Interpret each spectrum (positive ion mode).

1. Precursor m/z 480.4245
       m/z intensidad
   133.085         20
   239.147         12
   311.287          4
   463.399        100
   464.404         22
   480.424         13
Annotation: Likely formula C26H54O6 ([M+NH4]+, ion C26H58NO6+). Class: Organooxygen compounds. (p = 0.97). RT = 7.8 min.
Assigned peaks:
- 480.424: C26H58NO6+ precursor
- 463.399: C26H55O6+ (loss of NH3)
Ranked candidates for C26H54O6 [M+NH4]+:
- 2-[2-[2-[2-(2-hexadecoxyethoxy)ethoxy]ethoxy]ethoxy]ethanol, CCCCCCCCCCCCCCCCOCCOCCOCCOCCOCCO (46%)
- other (54%)

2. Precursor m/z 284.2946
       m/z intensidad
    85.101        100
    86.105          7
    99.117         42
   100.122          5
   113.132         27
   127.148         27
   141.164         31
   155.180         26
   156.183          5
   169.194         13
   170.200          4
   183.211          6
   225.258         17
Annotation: Ion formula C18H38NO+; adduct and structure open. (p = 0.99). RT = 7.9 min.
Assigned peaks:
- 225.258: C16H33+ (loss of C2H5NO)
- 183.211: C13H27+
- 155.180: C11H23+
- 141.164: C10H21+
- 127.148: C9H19+
- 113.132: C8H17+
- 99.117: C7H15+
- 85.101: C6H13+

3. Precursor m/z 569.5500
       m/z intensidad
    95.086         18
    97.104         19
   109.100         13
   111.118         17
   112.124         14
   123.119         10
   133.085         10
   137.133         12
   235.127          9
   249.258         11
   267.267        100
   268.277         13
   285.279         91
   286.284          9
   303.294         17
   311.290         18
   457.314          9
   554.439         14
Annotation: Ion formula C36H73O4+; adduct and structure open. (p = 0.97). RT = 8.1 min.
Assigned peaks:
- 285.279: C18H37O2+
- 267.267: C18H35O+
- 249.258: C18H33+
- 137.133: C10H17+
- 111.118: C8H15+
- 109.100: C8H13+
- 95.086: C7H11+

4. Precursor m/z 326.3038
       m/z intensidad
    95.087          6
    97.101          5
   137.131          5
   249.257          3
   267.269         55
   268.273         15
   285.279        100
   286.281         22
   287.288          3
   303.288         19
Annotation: Ion formula C20H40NO2+; adduct and structure open. (p = 0.95). RT = 8.1 min.
Assigned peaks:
- 285.279: C18H37O2+ (loss of C2H3N)
- 267.269: C18H35O+ (loss of C2H5NO)
- 97.101: C7H13+

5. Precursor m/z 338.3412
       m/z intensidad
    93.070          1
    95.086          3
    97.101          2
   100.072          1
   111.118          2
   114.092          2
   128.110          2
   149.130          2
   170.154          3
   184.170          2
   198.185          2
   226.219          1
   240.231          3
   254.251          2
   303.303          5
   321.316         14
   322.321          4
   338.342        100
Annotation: Likely formula C22H43NO ([M+H]+, ion C22H44NO+). (p = 0.95). RT = 8.3 min.
Assigned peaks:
- 338.342: C22H44NO+ precursor
- 321.316: C22H41O+ (loss of NH3)
- 198.185: C12H24NO+
- 184.170: C11H22NO+
- 170.154: C10H20NO+
- 114.092: C6H12NO+
- 111.118: C8H15+
- 97.101: C7H13+
- 95.086: C7H11+
- 93.070: C7H9+

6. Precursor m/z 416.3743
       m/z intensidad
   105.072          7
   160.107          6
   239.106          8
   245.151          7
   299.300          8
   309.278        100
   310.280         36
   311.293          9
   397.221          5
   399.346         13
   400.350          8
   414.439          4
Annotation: No annotation. RT = 8.4 min

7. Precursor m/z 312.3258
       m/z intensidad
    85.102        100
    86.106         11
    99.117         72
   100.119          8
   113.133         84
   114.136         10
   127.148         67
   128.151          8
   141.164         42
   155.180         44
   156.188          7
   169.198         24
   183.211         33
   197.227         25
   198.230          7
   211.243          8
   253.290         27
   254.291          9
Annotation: Ion formula C20H42NO+; adduct and structure open. (p = 0.98). RT = 8.4 min.
Assigned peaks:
- 253.290: C18H37+ (loss of C2H5NO)
- 211.243: C15H31+
- 197.227: C14H29+
- 183.211: C13H27+
- 155.180: C11H23+
- 141.164: C10H21+
- 127.148: C9H19+
- 113.133: C8H17+
- 99.117: C7H15+
- 85.102: C6H13+

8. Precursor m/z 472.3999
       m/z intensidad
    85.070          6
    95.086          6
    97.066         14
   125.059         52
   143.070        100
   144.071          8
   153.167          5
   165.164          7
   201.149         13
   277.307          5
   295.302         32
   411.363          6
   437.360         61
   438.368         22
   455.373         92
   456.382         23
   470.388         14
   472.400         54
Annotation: Tentative composition C27H54NO5+. (p = 0.71). RT = 8.5 min.
Assigned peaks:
- 472.400: C27H54NO5+ precursor
- 455.373: C27H51O5+ (loss of NH3)
- 437.360: C27H49O4+ (loss of H2O + NH3)
- 295.302: C20H39O+
- 201.149: C11H21O3+
- 165.164: C12H21+
- 143.070: C7H11O3+
- 125.059: C7H9O2+
- 97.066: C6H9O+
- 95.086: C7H11+

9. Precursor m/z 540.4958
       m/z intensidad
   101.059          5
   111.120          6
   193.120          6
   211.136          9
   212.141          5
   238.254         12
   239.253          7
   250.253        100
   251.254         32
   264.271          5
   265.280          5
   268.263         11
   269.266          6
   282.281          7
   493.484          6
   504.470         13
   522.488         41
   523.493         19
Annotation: Ion formula C33H66NO4+; adduct and structure open. (p = 1.00). RT = 9.0 min.
Assigned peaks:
- 522.488: C33H64NO3+ (loss of H2O)
- 282.281: C18H36NO+
- 268.263: C17H34NO+
- 264.271: C18H34N+
- 250.253: C17H32N+
- 238.254: C16H32N+

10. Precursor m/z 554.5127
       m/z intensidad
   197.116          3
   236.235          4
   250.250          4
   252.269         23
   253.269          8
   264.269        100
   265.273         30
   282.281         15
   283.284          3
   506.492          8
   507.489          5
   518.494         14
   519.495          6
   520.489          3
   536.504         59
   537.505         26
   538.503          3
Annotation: Likely formula C34H67NO4 ([M+H]+, ion C34H68NO4+). Class: Organooxygen compounds. (p = 0.98). RT = 9.2 min.
Assigned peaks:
- 536.504: C34H66NO3+ (loss of H2O)
- 518.494: C34H64NO2+ (loss of 2 H2O)
- 506.492: C33H64NO2+ (loss of CH4O2)
- 282.281: C18H36NO+
- 264.269: C18H34N+
- 252.269: C17H34N+

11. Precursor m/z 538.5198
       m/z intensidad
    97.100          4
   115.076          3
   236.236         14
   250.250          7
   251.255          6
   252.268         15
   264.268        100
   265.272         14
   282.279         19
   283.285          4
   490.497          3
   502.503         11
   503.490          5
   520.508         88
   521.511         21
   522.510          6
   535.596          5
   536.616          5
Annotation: [M+H]+ of Cer 18:1;O2/16:0, C34H67NO3 (rule-based lipid annotation). Double-bond positions are not determined. RT = 9.6 min.
Assigned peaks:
- 520.508: C34H66NO2+ (loss of H2O)
- 502.503: C34H64NO+ (loss of 2 H2O)
- 282.279: C18H36NO+
- 264.268: C18H34N+
- 252.268: C17H34N+

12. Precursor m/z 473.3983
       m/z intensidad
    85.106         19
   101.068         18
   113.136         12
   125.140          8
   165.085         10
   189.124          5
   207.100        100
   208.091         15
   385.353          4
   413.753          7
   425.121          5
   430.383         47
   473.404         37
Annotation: alpha-TOCHOPHERYL ACETATE, CC(=O)Oc1c(C)c(C)c2c(c1C)CCC(C)(CCCC(C)CCCC(C)CCCC(C)C)O2 or a close isomer (C31H52O3, [M+H]+). Class: Prenol lipids. (p = 0.91). RT = 9.6 min.
Assigned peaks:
- 473.404: C31H53O3+ precursor
- 430.383: C29H50O2+•
- 207.100: C12H15O3+
Ranked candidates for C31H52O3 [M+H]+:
- alpha-TOCHOPHERYL ACETATE, CC(=O)Oc1c(C)c(C)c2c(c1C)CCC(C)(CCCC(C)CCCC(C)CCCC(C)C)O2 (39%)
- COC(=O)c1c(C)c(C)c2c(c1C)CCC(C)(CCCC(C)CCCC(C)CCCC(C)C)O2 (3%)
- other (58%)

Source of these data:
Source: Homo sapiens
MS platform: maXis
Preparation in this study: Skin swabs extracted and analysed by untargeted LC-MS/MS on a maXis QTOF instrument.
Material: skin swab
Clinical group: psoriasis
Project: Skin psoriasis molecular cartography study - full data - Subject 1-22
Keywords: Skin, Psoriasis
Accession: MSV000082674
